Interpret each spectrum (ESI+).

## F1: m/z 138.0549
65.0398 2
78.0355 4
79.0421 5 C5H5N+•
92.0506 16
93.0572 12 C6H7N+•
94.0381 2
94.0659 45 C6H8N+ loss of CO2
95.0671 3
96.0459 5
110.0595 19 C6H8NO+ loss of CO
119.0340 4
120.0405 2
138.0548 100 C7H8NO2+ precursor
Annotation?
The ion is C7H8NO2+. Likely class: Pyridines and derivatives. Retention 0.3 min.

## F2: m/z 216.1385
103.0542 43 C8H7+
131.0495 100 C9H7O+ loss of C5H11N
132.0530 7
200.1270 4
216.1389 30 C14H18NO+ precursor
What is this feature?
The ion is C14H18NO+. Likely class: Cinnamic acids and derivatives. Retention 5.6 min.

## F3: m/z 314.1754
103.0549 21 C8H7+
104.0581 2
112.0759 3
131.0492 100 C9H7O+
132.0524 8
135.0442 7 C8H7O2+
138.0913 20 C8H12NO+
141.0686 2
153.1150 4
161.0598 25 C10H9O2+
162.0645 4
187.0769 2
201.0908 2
314.1754 11 C19H24NO3+ precursor
Best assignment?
The ion is C19H24NO3+. Likely class: Benzodioxoles. Retention 6.5 min.

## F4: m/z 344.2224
86.0974 5 C5H12N+ (piece *N1CCCCC1)
112.0758 11 C6H10NO+ (piece *C(=O)N1CCCCC1)
135.0441 100 C8H7O2+
136.0473 8
154.1227 4 C9H16NO+ (piece *CCCC(=O)N1CCCCC1)
222.1851 7 C14H24NO+ (piece *C=CCCCCCCC(=O)N1CCCCC1)
344.2221 29 C21H30NO3+ precursor
Which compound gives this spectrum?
Neutral formula C21H29NO3 ([M+H]+); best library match Piperolein B, SMILES c1cc(C=CCCCCCCC(=O)N2CCCCC2)cc2c1OCO2. Compound class: Organoheterocyclic compounds / Benzodioxoles. Retention 7.4 min.

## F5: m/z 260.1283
117.0323 5
135.0455 6
145.0280 43 C9H5O2+
146.0303 6
147.0432 12 C9H7O2+
163.0405 24
175.0391 100 C10H7O3+ loss of C5H11N
176.0410 8
260.1296 19 C15H18NO3+ precursor
Which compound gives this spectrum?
Best ion formula, uncertain: C15H18NO3+. This ion alone may not settle the call. Retention 5.5 min.

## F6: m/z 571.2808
135.0441 2
201.0546 21 C12H9O3+
202.0577 3
286.1437 100 C17H20NO3+
287.1470 20
Best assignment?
The ion is C34H39N2O6+. Likely class: Benzodioxoles. Retention 6.0 min.

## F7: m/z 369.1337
117.0343 9 C8H5O+
136.0511 6
137.0591 5 C8H9O2+
145.0284 57 C9H5O2+
146.0320 7
149.0605 8 C9H9O2+
151.0761 8 C9H11O2+
161.0594 19 C10H9O2+
177.0549 100 C10H9O3+
178.0580 8
219.0662 5 C12H11O4+
225.0908 6 C15H13O2+
253.0866 20 C16H13O3+
285.1122 20 C17H17O4+ loss of C4H4O2
What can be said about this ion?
[M+H]+ of curcumin (C21H20O6); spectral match. COc1cc(C=CC(=O)CC(=O)C=Cc2ccc(O)c(OC)c2)ccc1O Could also be COc1cc(C=CC(=O)C=C(O)C=Cc2ccc(O)c(OC)c2)ccc1O. Compound class: Phenylpropanoids and polyketides / Diarylheptanoids. Retention 6.1 min.

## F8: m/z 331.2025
115.0537 5 C9H7+
135.0449 17 C8H7O2+
136.0474 4
143.0455 6 C5H7N2O3+
149.0111 4
149.0589 4 C9H9O2+
151.1033 3
171.0434 9 C11H7O2+
173.0611 7
201.0553 100 C12H9O3+
202.0585 11
286.1455 54
287.1481 10
329.1880 3
Which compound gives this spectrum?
Ion C19H27N2O3+, likely [M+H]+ of C19H26N2O3; structure open. Likely class: Benzodioxoles. Retention 6.1 min.

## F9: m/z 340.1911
84.0818 7 C5H10N+
103.0545 20 C8H7+
112.0759 71 C6H10NO+
131.0491 100 C9H7O+
132.0542 8
135.0444 4 C8H7O2+
138.0916 20 C8H12NO+
150.0918 5 C9H12NO+
161.0596 35 C10H9O2+
164.1074 27 C10H14NO+
178.1227 9 C11H16NO+
179.1303 54 C11H17NO+•
180.1348 5
340.1897 29 C21H26NO3+ precursor
Which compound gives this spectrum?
The ion is C21H26NO3+. Likely class: Benzodioxoles. Retention 7.0 min.

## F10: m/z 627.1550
145.0466 2
303.0507 100 C15H11O7+
304.0525 14
465.1056 3
478.9984 3
540.0162 3
541.0167 2
542.0126 8
623.0403 7
623.9009 2
623.9333 2
624.0331 66
625.0356 8
Annotation?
The ion is C27H31O17+. Likely class: Flavonoids. Retention 3.5 min.
Ranked candidates: Delphinidin 3,5-diglucoside, OCC1OC(Oc2cc3c(OC4OC(CO)C(O)C(O)C4O)cc(O)cc3[o+]c2-c2cc(O)c(O)c(O)c2)C(O)C(O)C1O as [M]+: 0.18; q-Gal-glu, O=c1c(OC2OC(CO)C(O)C(O)C2O)c(-c2ccc(O)c(O)c2)oc2cc(OC3OC(CO)C(O)C(O)C3O)cc(O)c12 as [M+H]+: 0.08; something else: 0.74

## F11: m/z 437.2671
83.0866 6 C6H11+
95.0854 8 C7H11+
97.1030 7
98.9844 31 H4O4P+
109.1013 6 C8H13+
121.1013 9 C9H13+
135.1172 12 C10H15+
149.1317 6 C11H17+
155.0105 59 C3H8O5P+
173.0214 14 C3H10O6P+
247.2413 8 C18H31+
265.2540 11 C18H33O+
339.2897 100 C21H39O3+ loss of H3PO4
340.2935 27
Which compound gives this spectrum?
[M+H]+ of LPA 18:1, C21H41O7P; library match, given at the level the spectrum supports. (lysophosphatidic acid). Retention 7.6 min.

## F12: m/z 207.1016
107.0497 22 C7H7O+
115.0543 100 C9H7+ loss of C3H8O3
117.0699 35 C9H9+ loss of C3H6O3
128.0622 17 C10H8+•
129.0699 16 C10H9+ loss of C2H6O3
131.0490 24 C9H7O+ loss of C3H8O2
132.0570 65 C9H8O+•
143.0486 28 C10H7O+ loss of C2H8O2
145.0650 22 C10H9O+ loss of C2H6O2
146.0714 26
147.0802 72 C10H11O+ loss of C2H4O2
160.0513 14 C10H8O2+•
175.0752 28 C11H11O2+ loss of CH4O
207.1013 24 C12H15O3+ precursor
What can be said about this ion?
The ion is C12H15O3+. Retention 5.6 min.

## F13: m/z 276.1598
106.0862 4
135.0441 100 C8H7O2+
143.0488 8 C10H7O+
171.0454 5
201.0564 18
256.2653 8
274.2761 28
Which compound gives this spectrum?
The ion is C16H22NO3+. Likely class: Benzodioxoles. Retention 5.8 min.

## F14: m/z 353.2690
93.0707 30 C7H9+
95.0864 26 C7H11+
107.0853 36 C8H11+
109.1009 26 C8H13+
121.1010 51 C9H13+
131.0845 26
133.1019 26 C10H13+
135.1161 45 C10H15+
145.1013 20 C11H13+
149.1327 40 C11H17+
159.1158 20
163.1469 20
243.2115 21 C18H27+
261.2217 100 C18H29O+ loss of C3H8O3
Identity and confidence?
Ion C21H37O4+, likely [M+H]+ of C21H36O4; structure open. Likely class: Fatty Acyls. Retention 6.9 min.

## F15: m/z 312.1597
103.0547 5 C8H7+
112.0760 7 C6H10NO+
131.0491 19 C9H7O+
138.0914 5 C8H12NO+
141.0700 80 C11H9+
142.0733 10
161.0600 6 C10H9O2+
169.0649 100 C12H9O+
170.0679 11
197.0598 27 C13H9O2+
198.0633 3
199.0753 23 C13H11O2+
227.0706 48 C14H11O3+ loss of C5H11N
228.0737 6
Identity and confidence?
The ion is C19H22NO3+. Likely class: Benzodioxoles. Retention 6.5 min.

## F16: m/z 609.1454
271.0594 100 C15H11O5+
272.0634 20
303.0514 11 C15H11O7+
What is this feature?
The ion is C27H29O16+. Likely class: Flavonoids. Retention 3.7 min.

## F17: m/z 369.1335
117.0338 9 C8H5O+
136.0522 6
137.0619 6
145.0284 64 C9H5O2+
146.0312 11
149.0588 15
151.0745 7
161.0586 13
177.0549 100 C10H9O3+
178.0595 13
225.0909 5 C15H13O2+
253.0840 19
254.0894 5
285.1116 15 C17H17O4+ loss of C4H4O2
What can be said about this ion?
Putatively curcumin (C21H20O6, [M+H]+): COc1cc(C=CC(=O)CC(=O)C=Cc2ccc(O)c(OC)c2)ccc1O The spectrum does not separate it from COc1cc(C=CC(=O)C=C(O)C=Cc2ccc(O)c(OC)c2)ccc1O. Class: Diarylheptanoids. Retention 5.1 min.

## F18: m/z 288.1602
115.0546 10 C9H7+
135.0457 4
137.0594 38 C8H9O2+
143.0498 14 C10H7O+
152.1056 5
160.0517 15 C10H8O2+•
161.0614 4
171.0454 21
175.0737 10
188.0479 10 C11H8O3+•
201.0536 4
203.0702 100 C12H11O3+ loss of C5H11N
204.0735 13
288.1620 7 C17H22NO3+ precursor
Which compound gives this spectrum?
The ion is C17H22NO3+. Likely class: Phenols. Retention 5.3 min.

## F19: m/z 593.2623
308.1256 100 C17H19NNaO3+
309.1291 20
310.1314 2
326.1364 11 C17H21NNaO4+
Identity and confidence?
The ion is C34H38N2NaO6+. Retention 6.0 min.

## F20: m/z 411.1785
133.0640 7 C9H9O+
176.0438 3
201.0533 11 C10H10NaO3+
216.0757 100 C11H13NaO3+•
217.0792 17
234.0856 3
411.1776 30 C22H28NaO6+ precursor
Identity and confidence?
Ion C22H28NaO6+, likely [M+Na]+ of C22H28O6; structure open. Retention 6.6 min.
Ranked candidates for C22H28O6 [M+Na]+: C=CCc1cc(OC)c(OC(C)C(O)c2ccc(OC)c(OC)c2)c(OC)c1: 0.30; C=CCc1cc(OC)c(OC(C)C(OC)c2ccc(O)c(OC)c2)c(OC)c1: 0.19; something else: 0.51

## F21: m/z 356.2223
103.0548 4 C8H7+
131.0497 23 C9H7O+
133.1011 4
135.0442 100 C8H7O2+
135.1171 5 C10H15+
136.0477 9
145.0647 3
161.0599 11 C10H9O2+
173.0603 5 C11H9O2+
175.0748 4 C11H11O2+
185.0577 4
187.0760 3
255.1384 5 C17H19O2+
356.2235 6 C22H30NO3+ precursor
What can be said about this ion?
The ion is C22H30NO3+. Likely class: Benzodioxoles. Retention 7.4 min.

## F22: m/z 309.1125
91.0536 3 C7H7+ benzyl/tropylium
95.0855 3
107.0484 3 C7H7O+
119.0490 30 C8H7O+ (piece *C=Cc1ccc(O)cc1)
131.0510 8
147.0443 100 C9H7O2+ coumaroyl acylium
148.0467 8
149.0516 3
189.0582 3
197.0925 2
225.0922 16 C15H13O2+ loss of C4H4O2
226.0927 3
Which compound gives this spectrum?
Neutral formula C19H16O4 ([M+H]+); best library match Bisdemethoxycurcumin, SMILES C(=Cc1ccc(O)cc1)C(=O)CC(=O)C=Cc1ccc(O)cc1. Isomers are not excluded. Belongs to Diarylheptanoids. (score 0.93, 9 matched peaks). Retention 6.0 min.

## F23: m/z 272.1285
98.0607 3 C5H8NO+ (piece *C(=O)N1CCCC1)
115.0547 32 C9H7+
116.0569 3
135.0441 61 C8H7O2+
136.0471 5
137.0830 5
143.0493 40 C10H7O+
144.0535 3
159.0437 9 C10H7O2+
171.0443 31 C11H7O2+
173.0596 10 C11H9O2+ (piece *C=CC=Cc1ccc2c(c1)OCO2)
201.0544 100 C12H9O3+ (piece *C(=O)C=CC=Cc1ccc2c(c1)OCO2)
202.0582 13
272.1274 12 C16H18NO3+ precursor
What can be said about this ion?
[M+H]+ of Piperyline (C16H17NO3); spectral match. C1CCN(C(=O)C=CC=Cc2ccc3c(c2)OCO3)C1. Compound class: Organoheterocyclic compounds > Benzodioxoles. Retention 5.6 min.

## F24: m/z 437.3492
112.0869 11 C5H10N3+
115.0868 7 C5H11N2O+
116.0708 14 C5H10NO2+
133.0634 5 C7H7N3+•
137.0622 5
158.0921 27 C6H12N3O2+
175.1183 32 C6H15N4O2+
193.0862 30 C11H13O3+
216.0767 12
378.2995 19
379.3053 6
420.3235 12 C24H42N3O3+ loss of NH3
421.3257 5
437.3489 100 C24H45N4O3+ precursor
Which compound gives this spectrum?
Ion C24H45N4O3+, likely [M+H]+ of C24H44N4O3; structure open. Likely class: Carboxylic acids and derivatives. Retention 6.7 min.

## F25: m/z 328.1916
103.0550 24 C8H7+
104.0586 2
131.0493 100 C9H7O+
132.0527 9
135.0436 2
152.1059 5
161.0600 20 C10H9O2+
167.1306 5
328.1907 3 C20H26NO3+ precursor
What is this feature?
The ion is C20H26NO3+. Likely class: Benzodioxoles. Retention 6.8 min.

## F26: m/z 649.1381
127.0421 2
203.0549 2 C8H11O6+
303.0487 5 C13H12NaO7+
304.0536 1
324.0256 3
325.0315 2
333.0537 2
337.1044 2
347.0955 58 C12H20NaO10+
348.0979 9
649.1380 100 C27H30NaO17+ precursor
Annotation?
Quercetin 3-O-sophoroside, O=c1c(OC2OC(CO)C(O)C(O)C2OC2OC(CO)C(O)C(O)C2O)c(-c2ccc(O)c(O)c2)oc2cc(O)cc(O)c12 or a close isomer (C27H30O17, [M+Na]+). Likely class: Flavonoids. Retention 3.5 min.
Ranked candidates for C27H30O17 [M+Na]+: Quercetin 3-gentiobioside, O=c1c(OC2OC(COC3OC(CO)C(O)C(O)C3O)C(O)C(O)C2O)c(-c2ccc(O)c(O)c2)oc2cc(O)cc(O)c12: 0.10; Quercetin 3-O-sophoroside, O=c1c(OC2OC(CO)C(O)C(O)C2OC2OC(CO)C(O)C(O)C2O)c(-c2ccc(O)c(O)c2)oc2cc(O)cc(O)c12: 0.03; something else: 0.87

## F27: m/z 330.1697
137.0601 46 C8H9O2+ (piece *Cc1ccc(OC)c(O)c1)
143.0491 22 C10H7O+
149.0587 9
151.0744 8
175.0758 31 C11H11O2+
176.0787 5
177.0797 15
179.0873 5
192.1019 100 C11H14NO2+ (piece *C1c2cc(O)c(OC)cc2CCN1C)
193.1075 10
207.0813 5
239.1072 6 C16H15O2+ loss of C3H9NO2
299.1280 8 C18H19O4+ loss of CH5N
330.1727 16 C19H24NO4+ precursor
What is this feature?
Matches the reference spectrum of Reticuline. Formula C19H23NO4, ion [M+H]+, structure c1cc(OC)c(O)cc1CC1c2cc(O)c(OC)cc2CCN1C. Compound class: Isoquinolines and derivatives. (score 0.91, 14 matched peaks). Retention 3.4 min.

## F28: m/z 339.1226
117.0341 7 C8H5O+
119.0498 31 C8H7O+ (piece *C=Cc1ccc(O)cc1)
131.0499 9 C9H7O+
145.0283 47 C9H5O2+
147.0438 100 C9H7O2+ coumaroyl acylium
148.0495 15
149.0588 10
151.0734 9
161.0567 7
177.0549 68 C10H9O3+ feruloyl acylium
195.0827 11
223.0742 28
224.0799 6
255.1017 36 C16H15O3+ loss of C4H4O2
What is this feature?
C20H18O5, seen as [M+H]+. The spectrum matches Demethoxycurcumin, c1(O)ccc(C=CC(=O)CC(=O)C=Cc2ccc(O)cc2)cc1OC (MSI level 2). Class: Diarylheptanoids. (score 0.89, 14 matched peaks). Retention 6.1 min.

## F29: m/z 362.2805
93.0720 3
112.1131 4 C7H14N+
129.1410 3
139.0994 3
147.1149 3
175.1115 3 C12H15O+
189.1282 3 C13H17O+
203.0527 5
273.1976 13 C17H25N2O+ loss of C4H11NO
274.1817 4
291.2095 8
344.2693 12 C21H34N3O+ loss of H2O
345.2556 15 C21H33N2O2+ loss of NH3
362.2793 100 C21H36N3O2+ precursor
Best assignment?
The ion is C21H36N3O2+. Retention 4.4 min.

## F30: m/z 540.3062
86.0981 5
95.0854 4
104.1079 9 C5H14NO+
146.9818 100 C2H5NaO4P+
164.9919 4
184.0731 5
240.1010 9
335.1884 4
335.2589 72 C21H35O3+
336.2622 17
357.2420 11
481.2332 57 C23H39NaO7P+ loss of C3H9N
482.2356 17
540.3079 29 C26H48NNaO7P+ precursor
Which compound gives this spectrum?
Ion C26H48NNaO7P+, likely [M+Na]+ of C26H48NO7P; structure open. Likely class: Glycerophospholipids. Retention 6.4 min.

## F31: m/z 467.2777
85.1020 3
95.0869 7
98.9852 15 H4O4P+
109.1015 3
123.1174 4
137.0013 3
155.0105 100 C3H8O5P+
156.0141 4
239.2368 8 C16H31O+
257.2450 4
313.2744 96 C19H37O3+
314.2772 22
315.2824 3
449.2679 4
Best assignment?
The ion is C22H44O8P+. Likely class: Glycerophospholipids. Retention 7.1 min.

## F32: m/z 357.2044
93.0708 18 C7H9+
105.0714 24
119.0860 96 C9H11+
121.1023 52 C9H13+
125.0969 22 C8H13O+
133.1006 70 C10H13+
147.1166 34 C11H15+
157.1000 26
175.1110 29 C12H15O+
175.1492 45 C13H19+
177.1276 17 C12H17O+
189.1634 56 C14H21+
217.1593 33 C15H21O+
257.1506 100 C15H22NaO2+
Annotation?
Ion C20H30NaO4+, likely [M+Na]+ of C20H30O4; structure open. Retention 7.1 min.
Ranked candidates for C20H30O4 [M+Na]+: Crispanone, CC=C(C)C(=O)OC1C=C(C)CCC2(O)C(C(C)C)CC(=O)C12C: 0.18; Lapidine, CC=C(C)C(=O)OC1CC(C)=CC(=O)C2(C)CCC(O)(C(C)C)C12: 0.09; something else: 0.73

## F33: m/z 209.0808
105.0357 11
118.0416 12 C8H6O+•
119.0490 28 C8H7O+ loss of C3H6O3
120.0580 19 C8H8O+•
132.0571 41 C9H8O+•
133.0292 30 C8H5O2+ loss of C3H8O2
133.0636 12
147.0447 22 C9H7O2+ coumaroyl acylium
148.0513 78 C9H8O2+•
160.0531 11 C10H8O2+•
163.0755 100 C10H11O2+ loss of CH2O2
164.0801 11
176.0461 12 C10H8O3+•
191.0705 56 C11H11O3+ loss of H2O
Identity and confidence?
3,4-Dimethoxycinnamic acid, C11H12O4, [M+H]+, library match (level 2). SMILES COc1cc(C=CC(=O)O)ccc1OC Regioisomers cannot be ruled out by MS2. Class: Cinnamic acids and derivatives. Retention 4.3 min.

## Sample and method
Source given for the study: food metagenome
Mass spectrometer: maXis
Sample: food category: food_source_plant; setting: solid material, frozen; extract: ethanol-water (19:1); method: C18 reverse phase UHPLC, ESI positive, Bruker maXis impact HD; material: Beans_dry_cooked_NS_as_to_type_and_as_to_fat_added_in_cooking
Dataset: GFOP - Food - Beverage - Data set 1
Accession: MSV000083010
